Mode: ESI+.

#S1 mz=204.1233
79.031 ... 21
79.978 ... 20
81.070 ... 96 = C6H9+ loss of C3H9NO4
84.081 ... 27
101.060 ... 29
109.065 ... 1000 = C7H9O+ loss of C2H9NO3
110.068 ... 66
111.044 ... 58 = C6H7O2+ loss of C3H11NO2
123.081 ... 290
127.076 ... 49 = C7H11O2+ loss of C2H7NO2
141.092 ... 126 = C8H13O2+ loss of CH5NO2
169.086 ... 706 = C9H13O3+ loss of H2O + NH3
170.088 ... 37
187.097 ... 39
Which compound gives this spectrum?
Composition C9H18NO4+; not identified further. Likely class: Lactones. tR 83 s.

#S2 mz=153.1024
59.073 ... 21
75.914 ... 19
84.081 ... 82 = C5H10N+ loss of C3H3NO
86.056 ... 21
86.060 ... 148 = C4H8NO+ loss of C4H5N
93.070 ... 30 = C7H9+ loss of CH4N2O
110.061 ... 26 = C6H8NO+ loss of C2H5N
111.080 ... 43 = C7H11O+ loss of CH2N2
111.093 ... 25 = C6H11N2+ loss of C2H2O
130.017 ... 51
136.076 ... 73 = C8H10NO+ loss of NH3
138.079 ... 38 = C7H10N2O+•
148.044 ... 20
153.102 ... 1000 = C8H13N2O+ precursor
Best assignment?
Composition C8H13N2O+; not identified further. tR 87 s.
Structure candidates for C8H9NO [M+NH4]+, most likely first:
4'-Aminoacetophenone, CC(=O)c1ccc(N)cc1 0.13
other 0.87

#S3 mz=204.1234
81.070 ... 97 = C6H9+ loss of C3H9NO4
99.081 ... 26
101.059 ... 24
109.065 ... 1000 = C7H9O+ loss of C2H9NO3
111.044 ... 121 = C6H7O2+ loss of C3H11NO2
120.082 ... 49
123.081 ... 214
124.084 ... 28
127.076 ... 49 = C7H11O2+ loss of C2H7NO2
141.092 ... 175 = C8H13O2+ loss of CH5NO2
151.075 ... 24
163.085 ... 20
169.086 ... 618 = C9H13O3+ loss of H2O + NH3
169.142 ... 20
Best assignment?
Composition C9H18NO4+; not identified further. Likely class: Lactones. tR 88 s.

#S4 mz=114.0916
55.055 ... 77 = C4H7+ loss of C2H5NO
57.034 ... 101 = C3H5O+ loss of C3H7N
57.070 ... 412 = C4H9+ loss of C2H3NO
60.045 ... 1000 = C2H6NO+ loss of C4H6
69.070 ... 81 = C5H9+ loss of CH3NO
70.066 ... 97 = C4H8N+ loss of C2H4O
70.073 ... 26
72.081 ... 44 = C4H10N+ loss of C2H2O
73.065 ... 28
75.045 ... 34
97.065 ... 252 = C6H9O+ loss of NH3
98.096 ... 60
101.064 ... 23
104.929 ... 25
Identity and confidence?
Composition C6H12NO+; not identified further. tR 89 s.

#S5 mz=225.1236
70.065 ... 210 = C4H8N+ loss of C7H9NO3
72.081 ... 405 = C4H10N+ loss of C7H7NO3
84.045 ... 478 = C4H6NO+ loss of C7H11NO2
86.097 ... 1000 = C5H12N+ loss of C6H5NO3
87.100 ... 119
124.076 ... 67 = C7H10NO+ loss of C4H7NO2
127.050 ... 98 = C5H7N2O2+ loss of C6H10O
127.087 ... 256 = C6H11N2O+ loss of C5H6O2
129.066 ... 85 = C5H9N2O2+ loss of C6H8O
141.066 ... 40 = C6H9N2O2+ loss of C5H8O
155.081 ... 88 = C7H11N2O2+ loss of C4H6O
169.134 ... 98 = C9H17N2O+ loss of C2O2
197.129 ... 195 = C10H17N2O2+ loss of CO
198.132 ... 42
What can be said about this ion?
Composition C11H17N2O3+; not identified further. Likely class: Carboxylic acids and derivatives. tR 89 s.

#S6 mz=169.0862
70.066 ... 40
79.054 ... 64 = C6H7+ loss of C3H6O3
81.070 ... 390 = C6H9+ loss of C3H4O3
99.081 ... 40
109.065 ... 1000 = C7H9O+ loss of C2H4O2
111.044 ... 233 = C6H7O2+ loss of C3H6O
123.081 ... 417
124.076 ... 120
127.076 ... 129 = C7H11O2+ loss of C2H2O
128.020 ... 40
137.071 ... 91
141.091 ... 63 = C8H13O2+ loss of CO
151.076 ... 80 = C9H11O2+ loss of H2O
169.086 ... 115 = C9H13O3+ precursor
What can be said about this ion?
Composition C9H13O3+; not identified further. tR 90 s.

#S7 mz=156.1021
60.081 ... 47 = C3H10N+ loss of C5H4O2
69.034 ... 48 = C4H5O+ loss of C4H9NO
70.065 ... 58 = C4H8N+ loss of C4H6O2
86.097 ... 1000 = C5H12N+ loss of C3H2O2
93.070 ... 66 = C7H9+ loss of CH5NO2
95.049 ... 40 = C6H7O+ loss of C2H7NO
95.086 ... 143 = C7H11+ loss of CH3NO2
97.065 ... 129 = C6H9O+ loss of C2H5NO
99.044 ... 88 = C5H7O2+ loss of C3H7N
110.096 ... 41 = C7H12N+ loss of CH2O2
111.081 ... 99 = C7H11O+ loss of CH3NO
128.107 ... 191 = C7H14NO+ loss of CO
138.092 ... 57 = C8H12NO+ loss of H2O
156.102 ... 209 = C8H14NO2+ precursor
Identity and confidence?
Composition C8H14NO2+; not identified further. tR 90 s.

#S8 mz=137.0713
67.055 ... 13
81.045 ... 26
81.070 ... 19
88.062 ... 11
94.029 ... 1000 = C5H4NO+ loss of C2H5N
94.065 ... 19
95.061 ... 33
95.086 ... 11
96.081 ... 17
102.068 ... 12
137.071 ... 214 = C7H9N2O+ precursor
Best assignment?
Composition C7H9N2O+; not identified further. tR 91 s.

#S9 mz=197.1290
70.066 ... 215 = C4H8N+ loss of C6H9NO2
84.045 ... 1000 = C4H6NO+ loss of C6H11NO
86.097 ... 959 = C5H12N+ loss of C5H5NO2
123.081 ... 154
129.066 ... 153 = C5H9N2O2+ loss of C5H8
137.096 ... 132 = C9H13O+ loss of CH4N2O
138.055 ... 176 = C7H8NO2+ loss of C3H9N
151.087 ... 142 = C8H11N2O+ loss of C2H6O
152.107 ... 203 = C9H14NO+ loss of CH3NO
154.086 ... 717 = C8H12NO2+ loss of C2H5N
155.081 ... 139 = C7H11N2O2+ loss of C3H6
179.118 ... 214 = C10H15N2O+ loss of H2O
180.103 ... 305 = C10H14NO2+ loss of NH3
197.129 ... 436 = C10H17N2O2+ precursor
Best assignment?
Composition C10H17N2O2+; not identified further. tR 92 s.

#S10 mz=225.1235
70.065 ... 159 = C4H8N+ loss of C7H9NO3
72.081 ... 400 = C4H10N+ loss of C7H7NO3
84.045 ... 485 = C4H6NO+ loss of C7H11NO2
86.097 ... 1000 = C5H12N+ loss of C6H5NO3
127.050 ... 94 = C5H7N2O2+ loss of C6H10O
127.086 ... 62 = C6H11N2O+ loss of C5H6O2
129.066 ... 96 = C5H9N2O2+ loss of C6H8O
131.066 ... 44
141.067 ... 54 = C6H9N2O2+ loss of C5H8O
169.134 ... 40
180.102 ... 76 = C10H14NO2+ loss of CH3NO
193.097 ... 64 = C10H13N2O2+ loss of CH4O
197.129 ... 183 = C10H17N2O2+ loss of CO
207.150 ... 48
Annotation?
Ion C11H17N2O3+, likely [M+H]+ of C11H16N2O3; structure open. Likely class: Carboxylic acids and derivatives. tR 92 s.

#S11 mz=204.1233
81.070 ... 102 = C6H9+ loss of C3H9NO4
84.081 ... 25
109.065 ... 1000 = C7H9O+ loss of C2H9NO3
110.068 ... 43
111.044 ... 72 = C6H7O2+ loss of C3H11NO2
112.039 ... 29
120.081 ... 33
123.081 ... 311
127.076 ... 64 = C7H11O2+ loss of C2H7NO2
130.050 ... 48
141.092 ... 139 = C8H13O2+ loss of CH5NO2
169.086 ... 734 = C9H13O3+ loss of H2O + NH3
170.089 ... 48
187.098 ... 35
What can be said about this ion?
Composition C9H18NO4+; not identified further. Likely class: Lactones. tR 94 s.

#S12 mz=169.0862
70.065 ... 34
81.070 ... 304 = C6H9+ loss of C3H4O3
84.081 ... 34
85.065 ... 33
95.086 ... 33
109.065 ... 1000 = C7H9O+ loss of C2H4O2
110.060 ... 39
111.044 ... 295 = C6H7O2+ loss of C3H6O
123.081 ... 361
124.076 ... 133
127.076 ... 112 = C7H11O2+ loss of C2H2O
128.020 ... 39
151.076 ... 72 = C9H11O2+ loss of H2O
169.088 ... 176 = C9H13O3+ precursor
Best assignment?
Composition C9H13O3+; not identified further. tR 95 s.

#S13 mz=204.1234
70.065 ... 38
81.070 ... 62 = C6H9+ loss of C3H9NO4
109.065 ... 1000 = C7H9O+ loss of C2H9NO3
110.068 ... 29
111.044 ... 63 = C6H7O2+ loss of C3H11NO2
118.066 ... 42
120.081 ... 75
123.081 ... 224
127.075 ... 68 = C7H11O2+ loss of C2H7NO2
141.091 ... 102 = C8H13O2+ loss of CH5NO2
151.075 ... 34
169.086 ... 754 = C9H13O3+ loss of H2O + NH3
170.090 ... 33
188.071 ... 37
What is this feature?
Ion C9H18NO4+, likely [M+NH4]+ of C9H14O4; structure open. Likely class: Lactones. tR 99 s.
Structure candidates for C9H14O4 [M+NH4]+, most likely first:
3-(2,2-dimethyl-5-oxooxolan-3-yl)propanoic acid, CC1(C)OC(=O)CC1CCC(=O)O 0.06
3-hydroxy-5,5-dimethyl-3-(2-oxopropyl)oxolan-2-one, CC(=O)CC1(O)CC(C)(C)OC1=O 0.04
other 0.90

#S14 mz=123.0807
67.055 ... 38 = C5H7+ loss of C3H4O
79.054 ... 16 = C6H7+ loss of C2H4O
81.071 ... 19 = C6H9+ loss of C2H2O
95.086 ... 60 = C7H11+ loss of CO
101.018 ... 15
104.050 ... 43
123.081 ... 1000
Best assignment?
Ion C8H11O+, likely [M+H]+ of C8H10O; structure open. tR 99 s.

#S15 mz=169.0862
69.034 ... 42 = C4H5O+ loss of C5H8O2
79.054 ... 38
81.034 ... 37
81.070 ... 392 = C6H9+ loss of C3H4O3
109.065 ... 1000 = C7H9O+ loss of C2H4O2
110.061 ... 53
110.068 ... 44
111.044 ... 281 = C6H7O2+ loss of C3H6O
123.081 ... 406
124.076 ... 63
126.055 ... 116
127.076 ... 153 = C7H11O2+ loss of C2H2O
151.076 ... 74 = C9H11O2+ loss of H2O
169.088 ... 200 = C9H13O3+ precursor
What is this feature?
Composition C9H13O3+; not identified further. tR 100 s.

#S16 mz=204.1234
70.066 ... 26
81.070 ... 93 = C6H9+ loss of C3H9NO4
84.081 ... 24
109.065 ... 1000 = C7H9O+ loss of C2H9NO3
110.068 ... 41
111.044 ... 79 = C6H7O2+ loss of C3H11NO2
123.081 ... 245
127.076 ... 57 = C7H11O2+ loss of C2H7NO2
141.092 ... 148 = C8H13O2+ loss of CH5NO2
151.076 ... 36
163.087 ... 26
169.086 ... 785 = C9H13O3+ loss of H2O + NH3
170.090 ... 54
187.099 ... 26
Which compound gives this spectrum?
Composition C9H18NO4+; not identified further. Likely class: Lactones. tR 104 s.

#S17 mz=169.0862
69.034 ... 46 = C4H5O+ loss of C5H8O2
81.070 ... 242 = C6H9+ loss of C3H4O3
84.081 ... 62
99.080 ... 47 = C6H11O+ loss of C3H2O2
109.065 ... 1000 = C7H9O+ loss of C2H4O2
111.044 ... 366 = C6H7O2+ loss of C3H6O
122.097 ... 38
123.081 ... 447
124.076 ... 46
127.076 ... 136 = C7H11O2+ loss of C2H2O
128.020 ... 41
151.076 ... 80 = C9H11O2+ loss of H2O
152.107 ... 133
169.087 ... 171 = C9H13O3+ precursor
Which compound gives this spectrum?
Composition C9H13O3+; not identified further. tR 106 s.

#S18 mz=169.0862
55.055 ... 134 = C4H7+ loss of C5H6O3
69.070 ... 199 = C5H9+ loss of C4H4O3
83.086 ... 240 = C6H11+ loss of C3H2O3
93.070 ... 299 = C7H9+ loss of C2H4O3
97.065 ... 215 = C6H9O+ loss of C3H4O2
100.112 ... 241
107.086 ... 267 = C8H11+ loss of CH2O3
110.068 ... 172
111.044 ... 157 = C6H7O2+ loss of C3H6O
111.081 ... 1000 = C7H11O+ loss of C2H2O2
125.060 ... 80 = C7H9O2+ loss of C2H4O
125.096 ... 747 = C8H13O+ loss of CO2
126.092 ... 95
153.091 ... 237
Annotation?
Composition C9H13O3+; not identified further. tR 107 s.

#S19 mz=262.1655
70.065 ... 81
97.065 ... 71 = C6H9O+ loss of C6H15NO4
101.060 ... 422 = C5H9O2+ loss of C7H15NO3
109.065 ... 339 = C7H9O+ loss of C5H15NO4
113.059 ... 43 = C6H9O2+ loss of C6H15NO3
120.081 ... 44
121.102 ... 71 = C9H13+ loss of C3H11NO5
123.081 ... 163
167.107 ... 62 = C10H15O2+ loss of C2H9NO3
169.086 ... 1000 = C9H13O3+ loss of C3H11NO2
185.081 ... 45 = C9H13O4+ loss of C3H11NO
186.076 ... 46
227.129 ... 100
244.145 ... 52
Annotation?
Ion C12H24NO5+, likely [M+NH4]+ of C12H20O5; structure open. tR 107 s.

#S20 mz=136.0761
91.054 ... 1000 = C7H7+ loss of CH3NO
92.058 ... 164
136.076 ... 286 = C8H10NO+ precursor
What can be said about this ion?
Composition C8H10NO+; not identified further. tR 108 s.

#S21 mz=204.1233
81.070 ... 78 = C6H9+ loss of C3H9NO4
109.065 ... 1000 = C7H9O+ loss of C2H9NO3
110.069 ... 39
111.044 ... 53 = C6H7O2+ loss of C3H11NO2
118.065 ... 258
123.081 ... 222
127.076 ... 63 = C7H11O2+ loss of C2H7NO2
141.091 ... 96 = C8H13O2+ loss of CH5NO2
146.060 ... 23
151.076 ... 41 = C9H11O2+ loss of 2 H2O + NH3
169.086 ... 618 = C9H13O3+ loss of H2O + NH3
170.090 ... 44
187.098 ... 34
188.071 ... 189
What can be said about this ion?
Composition C9H18NO4+; not identified further. Likely class: Lactones. tR 109 s.

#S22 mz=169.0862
72.081 ... 45
79.054 ... 55 = C6H7+ loss of C3H6O3
81.070 ... 323 = C6H9+ loss of C3H4O3
84.081 ... 85
99.081 ... 33
109.065 ... 1000 = C7H9O+ loss of C2H4O2
110.068 ... 35
111.044 ... 367 = C6H7O2+ loss of C3H6O
123.081 ... 415
126.055 ... 69
127.076 ... 140 = C7H11O2+ loss of C2H2O
127.087 ... 41
151.076 ... 64 = C9H11O2+ loss of H2O
169.087 ... 202 = C9H13O3+ precursor
Which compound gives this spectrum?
Composition C9H13O3+; not identified further. tR 111 s.

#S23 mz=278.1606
57.034 ... 149 = C3H5O+
69.070 ... 118 = C5H9+
70.066 ... 167
97.065 ... 847 = C6H9O+ loss of C6H15NO5
99.044 ... 66 = C5H7O2+ loss of C7H17NO4
101.060 ... 142 = C5H9O2+ loss of C7H15NO4
109.066 ... 63 = C7H9O+ loss of C5H15NO5
111.044 ... 67 = C6H7O2+ loss of C6H17NO4
115.076 ... 1000 = C6H11O2+ loss of C6H13NO4
123.081 ... 140
125.060 ... 215 = C7H9O2+ loss of C5H15NO4
149.023 ... 75 = C8H5O3+ loss of C4H19NO3
165.091 ... 84 = C10H13O2+ loss of C2H11NO4
169.086 ... 79 = C9H13O3+ loss of C3H11NO3
What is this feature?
Ion C12H24NO6+, likely [M+NH4]+ of C12H20O6; structure open. tR 111 s.

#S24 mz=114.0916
55.055 ... 119 = C4H7+ loss of C2H5NO
57.034 ... 19
67.055 ... 20
69.045 ... 16
69.070 ... 31
70.066 ... 34
72.081 ... 1000 = C4H10N+ loss of C2H2O
72.937 ... 156
73.085 ... 15
79.055 ... 24
86.060 ... 38
96.081 ... 29
97.065 ... 50 = C6H9O+ loss of NH3
114.092 ... 533 = C6H12NO+ precursor
Identity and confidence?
Composition C6H12NO+; not identified further. tR 112 s.

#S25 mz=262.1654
59.050 ... 48 = C3H7O+
70.065 ... 161
86.097 ... 49
97.065 ... 84 = C6H9O+ loss of C6H15NO4
101.060 ... 430 = C5H9O2+ loss of C7H15NO3
109.065 ... 274 = C7H9O+ loss of C5H15NO4
120.081 ... 75
123.080 ... 181
139.076 ... 50 = C8H11O2+ loss of C4H13NO3
141.091 ... 42 = C8H13O2+ loss of C4H11NO3
151.076 ... 39
167.107 ... 59 = C10H15O2+ loss of C2H9NO3
169.086 ... 1000 = C9H13O3+ loss of C3H11NO2
227.128 ... 109 = C12H19O4+ loss of H2O + NH3
Annotation?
Ion C12H24NO5+, likely [M+NH4]+ of C12H20O5; structure open. tR 113 s.

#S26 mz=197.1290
70.065 ... 227 = C4H8N+ loss of C6H9NO2
84.045 ... 813 = C4H6NO+ loss of C6H11NO
86.097 ... 1000 = C5H12N+ loss of C5H5NO2
98.060 ... 157 = C5H8NO+ loss of C5H9NO
115.087 ... 196 = C5H11N2O+ loss of C5H6O
120.056 ... 115
123.081 ... 152
129.066 ... 138 = C5H9N2O2+ loss of C5H8
137.096 ... 153 = C9H13O+ loss of CH4N2O
138.055 ... 157 = C7H8NO2+ loss of C3H9N
139.076 ... 123 = C8H11O2+ loss of C2H6N2
152.107 ... 378 = C9H14NO+ loss of CH3NO
180.102 ... 250 = C10H14NO2+ loss of NH3
197.129 ... 518 = C10H17N2O2+ precursor
Identity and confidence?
Composition C10H17N2O2+; not identified further. tR 115 s.

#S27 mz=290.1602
70.066 ... 79
86.096 ... 68
101.060 ... 201 = C5H9O2+ loss of C8H15NO4
109.065 ... 112 = C7H9O+ loss of C6H15NO5
111.044 ... 152 = C6H7O2+ loss of C7H17NO4
121.101 ... 82 = C9H13+ loss of C4H11NO6
123.081 ... 102
127.076 ... 304 = C7H11O2+ loss of C6H13NO4
139.112 ... 151 = C9H15O+ loss of C4H9NO5
157.123 ... 68 = C9H17O2+ loss of C4H7NO4
167.107 ... 159 = C10H15O2+ loss of C3H9NO4
169.086 ... 1000 = C9H13O3+ loss of C4H11NO3
185.117 ... 91 = C10H17O3+ loss of C3H7NO3
227.128 ... 144 = C12H19O4+ loss of CH5NO2
Annotation?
Ion C13H24NO6+, likely [M+NH4]+ of C13H20O6; structure open. tR 115 s.
Structure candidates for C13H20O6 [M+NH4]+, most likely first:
6,8-dioxotridecanedioic acid, O=C(O)CCCCC(=O)CC(=O)CCCCC(=O)O 0.05
CCC1CC(=O)OC(C)CC(=O)OC(C)CC(=O)O1 0.03
CC(C)(CC(=O)CC(=O)CC(C)(C)C(=O)O)C(=O)O (in silico) 0.03
other 0.89

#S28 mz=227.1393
70.066 ... 47 = C4H8N+ loss of C7H11NO3
74.097 ... 31 = C4H12N+ loss of C7H7NO3
86.060 ... 184 = C4H8NO+ loss of C7H11NO2
86.097 ... 752 = C5H12N+ loss of C6H7NO3
109.065 ... 40 = C7H9O+ loss of C4H10N2O2
114.055 ... 131 = C5H8NO2+ loss of C6H11NO
121.101 ... 38 = C9H13+ loss of C2H6N2O3
123.081 ... 98
149.097 ... 30
158.060 ... 43
169.086 ... 47 = C9H13O3+ loss of C2H6N2
181.134 ... 32 = C10H17N2O+ loss of CH2O2
199.145 ... 79 = C10H19N2O2+ loss of CO
227.139 ... 1000 = C11H19N2O3+ precursor
Best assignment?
Ion C11H19N2O3+, likely [M+H]+ of C11H18N2O3; structure open. Likely class: Carboxylic acids and derivatives. tR 116 s.
Structure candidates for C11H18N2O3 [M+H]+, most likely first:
CC(C)CC1NC(=O)C2C(O)CCN2C1=O 0.26
cyclo(L-Leu-L-4-Hyp), CC(C)CC1NC(=O)C2CC(O)CN2C1=O 0.15
CCC(C)C1NC(=O)C2CC(O)CN2C1=O 0.06
CCC(C)C1NC(=O)C2C(O)CCN2C1=O 0.05
CC(C)CC1N=C(O)C2CCC(O)N2C1=O 0.05
other 0.43

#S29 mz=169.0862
69.034 ... 66 = C4H5O+ loss of C5H8O2
79.055 ... 35
81.070 ... 397 = C6H9+ loss of C3H4O3
99.081 ... 56 = C6H11O+ loss of C3H2O2
107.086 ... 34
109.065 ... 1000 = C7H9O+ loss of C2H4O2
110.068 ... 36
111.044 ... 353 = C6H7O2+ loss of C3H6O
123.081 ... 389
124.076 ... 37
127.076 ... 134 = C7H11O2+ loss of C2H2O
140.108 ... 38
151.076 ... 89 = C9H11O2+ loss of H2O
169.088 ... 144 = C9H13O3+ precursor
What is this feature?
Composition C9H13O3+; not identified further. tR 116 s.

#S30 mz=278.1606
57.034 ... 115 = C3H5O+
69.070 ... 144 = C5H9+
70.065 ... 162
73.065 ... 65 = C4H9O+
95.086 ... 45 = C7H11+ loss of C5H13NO6
97.065 ... 899 = C6H9O+ loss of C6H15NO5
101.060 ... 125 = C5H9O2+ loss of C7H15NO4
109.065 ... 89 = C7H9O+ loss of C5H15NO5
115.076 ... 1000 = C6H11O2+ loss of C6H13NO4
120.081 ... 47
123.081 ... 81
125.060 ... 167 = C7H9O2+ loss of C5H15NO4
165.091 ... 142 = C10H13O2+ loss of C2H11NO4
169.086 ... 75 = C9H13O3+ loss of C3H11NO3
Identity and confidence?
Ion C12H24NO6+, likely [M+NH4]+ of C12H20O6; structure open. tR 116 s.

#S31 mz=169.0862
55.055 ... 132 = C4H7+ loss of C5H6O3
69.070 ... 168 = C5H9+ loss of C4H4O3
83.086 ... 252 = C6H11+ loss of C3H2O3
93.070 ... 266 = C7H9+ loss of C2H4O3
97.065 ... 86 = C6H9O+ loss of C3H4O2
100.112 ... 155
107.086 ... 288 = C8H11+ loss of CH2O3
110.068 ... 160
111.044 ... 128 = C6H7O2+ loss of C3H6O
111.081 ... 1000 = C7H11O+ loss of C2H2O2
125.096 ... 758 = C8H13O+ loss of CO2
126.092 ... 96
152.107 ... 89
153.091 ... 326
Identity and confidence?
Composition C9H13O3+; not identified further. Possibly formed in the source. tR 117 s.

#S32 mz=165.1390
56.050 ... 16
70.066 ... 74 = C4H8N+ loss of C6H9N
106.065 ... 11
110.097 ... 19
119.073 ... 11
120.081 ... 41 = C8H10N+ loss of C2H7N
122.097 ... 119 = C8H12N+ loss of C2H5N
131.086 ... 40
137.107 ... 22
148.112 ... 1000 = C10H14N+ loss of NH3
149.115 ... 47
165.139 ... 263 = C10H17N2+ precursor
What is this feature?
Composition C10H17N2+; not identified further. tR 118 s.

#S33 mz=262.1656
70.065 ... 79
101.060 ... 530 = C5H9O2+ loss of C7H15NO3
109.065 ... 357 = C7H9O+ loss of C5H15NO4
111.044 ... 54 = C6H7O2+ loss of C6H17NO3
120.081 ... 39
121.102 ... 102 = C9H13+ loss of C3H11NO5
123.081 ... 108
135.080 ... 49 = C9H11O+ loss of C3H13NO4
167.071 ... 53 = C9H11O3+ loss of C3H13NO2
169.086 ... 1000 = C9H13O3+ loss of C3H11NO2
170.090 ... 73
185.081 ... 46 = C9H13O4+ loss of C3H11NO
191.107 ... 39
227.128 ... 151 = C12H19O4+ loss of H2O + NH3
What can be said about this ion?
Ion C12H24NO5+, likely [M+NH4]+ of C12H20O5; structure open. tR 118 s.

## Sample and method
Organism or sample type: Homo sapiens
Instrument: Q Exactive
Material: tooth crown (enamel and dentin)
Treatment: peroxymonosulfate bleaching
Method: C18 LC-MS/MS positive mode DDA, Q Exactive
Project: phase 3 300 human teeth samples
